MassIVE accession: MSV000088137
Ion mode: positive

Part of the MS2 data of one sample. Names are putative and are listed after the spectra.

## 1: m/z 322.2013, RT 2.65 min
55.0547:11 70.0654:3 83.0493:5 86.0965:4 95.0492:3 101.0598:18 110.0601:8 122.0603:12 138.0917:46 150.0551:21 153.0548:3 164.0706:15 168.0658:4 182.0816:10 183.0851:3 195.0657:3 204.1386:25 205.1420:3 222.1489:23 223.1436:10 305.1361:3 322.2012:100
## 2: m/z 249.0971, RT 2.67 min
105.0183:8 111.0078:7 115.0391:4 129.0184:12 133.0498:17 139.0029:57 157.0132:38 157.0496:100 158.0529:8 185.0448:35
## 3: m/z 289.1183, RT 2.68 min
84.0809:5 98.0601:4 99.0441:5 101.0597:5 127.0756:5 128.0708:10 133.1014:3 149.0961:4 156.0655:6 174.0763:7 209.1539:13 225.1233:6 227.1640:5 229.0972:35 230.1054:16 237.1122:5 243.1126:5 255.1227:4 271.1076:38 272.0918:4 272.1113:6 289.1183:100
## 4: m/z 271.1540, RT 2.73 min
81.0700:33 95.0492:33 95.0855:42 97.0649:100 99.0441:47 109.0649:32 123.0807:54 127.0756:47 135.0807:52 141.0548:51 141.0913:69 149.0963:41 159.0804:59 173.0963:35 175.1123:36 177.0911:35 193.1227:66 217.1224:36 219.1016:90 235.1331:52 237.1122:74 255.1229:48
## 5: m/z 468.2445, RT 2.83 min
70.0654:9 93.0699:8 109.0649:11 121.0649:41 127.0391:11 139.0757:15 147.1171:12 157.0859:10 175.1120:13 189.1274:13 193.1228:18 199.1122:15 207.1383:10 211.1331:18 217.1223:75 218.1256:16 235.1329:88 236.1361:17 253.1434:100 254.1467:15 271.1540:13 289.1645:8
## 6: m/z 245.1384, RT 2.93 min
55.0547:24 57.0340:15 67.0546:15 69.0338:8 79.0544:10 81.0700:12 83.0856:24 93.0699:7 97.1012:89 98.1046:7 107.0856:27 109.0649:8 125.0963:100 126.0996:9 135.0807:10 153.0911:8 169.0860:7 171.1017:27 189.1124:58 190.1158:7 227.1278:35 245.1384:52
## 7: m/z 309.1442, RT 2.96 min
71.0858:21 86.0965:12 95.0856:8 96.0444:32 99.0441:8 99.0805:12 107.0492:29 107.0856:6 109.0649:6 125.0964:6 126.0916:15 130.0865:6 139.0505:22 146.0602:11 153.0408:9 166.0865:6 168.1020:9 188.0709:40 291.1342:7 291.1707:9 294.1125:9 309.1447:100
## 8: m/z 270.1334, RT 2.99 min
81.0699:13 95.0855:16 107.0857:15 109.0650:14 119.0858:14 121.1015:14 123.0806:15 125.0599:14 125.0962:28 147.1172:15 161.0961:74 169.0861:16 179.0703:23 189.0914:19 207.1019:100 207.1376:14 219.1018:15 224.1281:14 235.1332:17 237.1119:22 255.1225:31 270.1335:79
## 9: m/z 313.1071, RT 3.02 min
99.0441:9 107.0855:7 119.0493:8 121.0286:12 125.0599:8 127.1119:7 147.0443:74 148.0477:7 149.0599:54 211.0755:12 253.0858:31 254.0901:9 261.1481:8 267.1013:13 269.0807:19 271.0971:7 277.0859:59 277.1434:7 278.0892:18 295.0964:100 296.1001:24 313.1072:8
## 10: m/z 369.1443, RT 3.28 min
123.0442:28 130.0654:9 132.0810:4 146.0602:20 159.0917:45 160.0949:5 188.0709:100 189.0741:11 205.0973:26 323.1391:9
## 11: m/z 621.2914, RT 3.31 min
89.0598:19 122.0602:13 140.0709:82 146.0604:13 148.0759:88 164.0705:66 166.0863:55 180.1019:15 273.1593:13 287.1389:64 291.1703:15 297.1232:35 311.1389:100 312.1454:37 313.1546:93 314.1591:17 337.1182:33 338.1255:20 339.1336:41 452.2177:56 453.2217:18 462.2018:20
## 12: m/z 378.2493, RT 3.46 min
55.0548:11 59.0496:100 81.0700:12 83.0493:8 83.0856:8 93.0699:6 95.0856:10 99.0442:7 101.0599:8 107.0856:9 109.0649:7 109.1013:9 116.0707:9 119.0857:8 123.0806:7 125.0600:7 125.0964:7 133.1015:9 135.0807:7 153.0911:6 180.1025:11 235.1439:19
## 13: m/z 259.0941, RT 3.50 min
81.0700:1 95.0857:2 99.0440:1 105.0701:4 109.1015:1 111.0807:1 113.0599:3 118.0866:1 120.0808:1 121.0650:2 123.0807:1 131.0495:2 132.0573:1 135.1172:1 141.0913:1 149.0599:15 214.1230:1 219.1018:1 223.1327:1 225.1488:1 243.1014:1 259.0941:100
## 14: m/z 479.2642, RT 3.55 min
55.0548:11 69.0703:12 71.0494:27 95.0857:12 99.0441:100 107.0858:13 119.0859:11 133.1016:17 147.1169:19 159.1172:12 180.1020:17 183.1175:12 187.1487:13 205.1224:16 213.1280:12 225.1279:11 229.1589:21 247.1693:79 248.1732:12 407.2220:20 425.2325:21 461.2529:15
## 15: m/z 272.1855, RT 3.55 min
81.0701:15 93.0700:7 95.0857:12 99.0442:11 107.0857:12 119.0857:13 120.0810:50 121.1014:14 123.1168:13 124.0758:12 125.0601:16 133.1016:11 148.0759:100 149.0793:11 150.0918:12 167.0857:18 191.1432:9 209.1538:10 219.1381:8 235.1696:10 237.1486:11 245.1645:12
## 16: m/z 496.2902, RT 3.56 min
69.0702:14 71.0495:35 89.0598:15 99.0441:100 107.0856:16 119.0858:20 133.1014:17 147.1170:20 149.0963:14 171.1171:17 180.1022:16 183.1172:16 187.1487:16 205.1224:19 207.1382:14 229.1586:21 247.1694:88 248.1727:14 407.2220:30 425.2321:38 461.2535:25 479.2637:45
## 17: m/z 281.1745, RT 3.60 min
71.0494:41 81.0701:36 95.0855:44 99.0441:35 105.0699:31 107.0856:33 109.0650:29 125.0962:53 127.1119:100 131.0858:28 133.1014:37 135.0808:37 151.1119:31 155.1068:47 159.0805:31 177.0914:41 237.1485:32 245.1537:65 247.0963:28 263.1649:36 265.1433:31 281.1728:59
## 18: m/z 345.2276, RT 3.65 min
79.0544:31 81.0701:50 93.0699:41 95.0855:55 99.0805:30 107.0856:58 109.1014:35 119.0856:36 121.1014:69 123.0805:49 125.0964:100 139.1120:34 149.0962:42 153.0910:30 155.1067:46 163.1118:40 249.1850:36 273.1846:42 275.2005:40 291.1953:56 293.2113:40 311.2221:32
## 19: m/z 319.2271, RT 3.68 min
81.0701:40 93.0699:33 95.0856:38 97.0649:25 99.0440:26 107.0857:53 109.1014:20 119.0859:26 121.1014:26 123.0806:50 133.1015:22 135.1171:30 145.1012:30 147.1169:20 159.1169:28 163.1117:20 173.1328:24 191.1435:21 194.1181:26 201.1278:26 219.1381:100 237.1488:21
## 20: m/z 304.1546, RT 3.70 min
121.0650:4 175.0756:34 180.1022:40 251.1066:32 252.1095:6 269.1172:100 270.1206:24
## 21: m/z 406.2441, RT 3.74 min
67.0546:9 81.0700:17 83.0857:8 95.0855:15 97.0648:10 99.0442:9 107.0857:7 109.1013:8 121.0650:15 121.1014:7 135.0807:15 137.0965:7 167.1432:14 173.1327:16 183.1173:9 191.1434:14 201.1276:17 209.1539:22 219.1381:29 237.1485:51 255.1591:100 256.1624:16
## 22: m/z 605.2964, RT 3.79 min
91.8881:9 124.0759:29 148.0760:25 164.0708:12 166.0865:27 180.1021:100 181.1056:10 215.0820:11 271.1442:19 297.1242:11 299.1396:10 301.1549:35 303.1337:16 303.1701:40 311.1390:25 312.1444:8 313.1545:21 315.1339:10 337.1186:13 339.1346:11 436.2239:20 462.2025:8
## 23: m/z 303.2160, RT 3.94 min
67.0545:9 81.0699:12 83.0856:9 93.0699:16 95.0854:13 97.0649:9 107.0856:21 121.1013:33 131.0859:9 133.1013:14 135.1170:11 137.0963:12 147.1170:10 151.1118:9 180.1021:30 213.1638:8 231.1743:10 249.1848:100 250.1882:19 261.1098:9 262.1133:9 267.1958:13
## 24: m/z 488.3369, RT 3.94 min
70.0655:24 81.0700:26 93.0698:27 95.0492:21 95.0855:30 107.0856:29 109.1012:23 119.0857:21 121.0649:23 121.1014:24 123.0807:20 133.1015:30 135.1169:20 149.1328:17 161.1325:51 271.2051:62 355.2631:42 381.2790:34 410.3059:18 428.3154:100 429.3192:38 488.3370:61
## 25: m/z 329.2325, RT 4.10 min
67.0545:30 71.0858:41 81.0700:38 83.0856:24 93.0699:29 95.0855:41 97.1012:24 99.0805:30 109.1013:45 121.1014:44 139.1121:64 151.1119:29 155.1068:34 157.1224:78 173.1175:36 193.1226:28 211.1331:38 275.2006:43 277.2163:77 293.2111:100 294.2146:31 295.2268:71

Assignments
1 (322.2013): The ion is C18H28NO4+.
2 (249.0971): Ion C10H17O7+, likely [M+H]+ of C10H16O7; structure open. Likely class: Carboxylic acids and derivatives.
Structure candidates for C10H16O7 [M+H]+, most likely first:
  5-ethoxy-3-ethoxycarbonyl-3-hydroxy-5-oxopentanoic acid, CCOC(=O)CC(O)(CC(=O)O)C(=O)OCC: 0.30
  CCOC(=O)CC(O)(CC(=O)OCC)C(=O)O: 0.29
  2-ethoxy-2-(2-ethoxy-2-oxoethyl)butanedioic acid, CCOC(=O)CC(CC(=O)O)(OCC)C(=O)O: 0.05
  not listed: 0.36
3 (289.1183): Main product ions: 271.1076 C15H15N2O3+, 229.0972 C13H13N2O2+, 174.0763 C7H12NO4+, 128.0708 C6H10NO2+. Ion C15H17N2O4+, likely [M+H]+ of C15H16N2O4; structure open.
4 (271.1540): Formula only (level 4): ion C14H23O5+; adduct uncertain.
5 (468.2445): Ion C20H38NO11+, likely [M+NH4]+ of C20H34O11; structure open.
6 (245.1384): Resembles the [M+H]+ spectrum of Azelaic acid (O=C(O)CCCCCCCC(=O)O, m/z 189.1121); the precursor differs by +C3H4O. Likely C12H20O5, observed as [M+H]+. The scaffold is a hypothesis.
7 (309.1442): Best ion formula, uncertain: C15H21N2O5+.
8 (270.1334): The ion is C13H20NO5+.
9 (313.1071): The ion is C18H17O5+.
10 (369.1443): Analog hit: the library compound | O=C(CCc1ccccc1)NC(Cc1c[nH]c2ccccc12)C(=O)O | [M+H]+ | delta +31.9898 | +O2. Formula C20H20N2O5, [M+H]+. Treat the relationship as a lead only.
11 (621.2914): Ion C33H41N4O8+, likely [M+H]+ of C33H40N4O8; structure open. Likely class: Tetrapyrroles and derivatives.
12 (378.2493): Ion C18H36NO7+, likely [M+NH4]+ of C18H32O7; structure open.
13 (259.0941): Ion C13H16NaO4+, likely [M+Na]+ of C13H16O4; structure open.
14 (479.2642): The ion is C26H39O8+. Possibly an in-source product of 16.
15 (272.1855): The ion is C14H26NO4+.
16 (496.2902): Peaks explained: 479.2637 C26H39O8+, 425.2321 C26H33O5+, 407.2220 C26H31O4+, 247.1694 C16H23O2+, 99.0441 C5H7O2+, 71.0495 C4H7O+. Ion C26H42NO8+, likely [M+NH4]+ of C26H38O8; structure open.
17 (281.1745): Not annotated.
18 (345.2276): Peaks explained: 291.1953 C18H27O3+, 125.0964 C8H13O+, 121.1014 C9H13+, 107.0856 C8H11+, 95.0855 C7H11+, 81.0701 C6H9+. The ion is C18H33O6+.
19 (319.2271): The ion is C20H31O3+.
20 (304.1546): The ion is C17H22NO4+.
21 (406.2441): Ion C19H36NO8+, likely [M+NH4]+ of C19H32O8; structure open.
22 (605.2964): Ion C33H41N4O7+, likely [M+H]+ of C33H40N4O7; structure open. Likely class: Tetrapyrroles and derivatives.
23 (303.2160): Ion C16H31O5+, likely [M+H]+ of C16H30O5; structure open. Likely class: Fatty Acyls.
24 (488.3369): Best ion formula, uncertain: C29H46NO5+.
25 (329.2325): Ion C18H33O5+, likely [M+H]+ of C18H32O5; structure open.
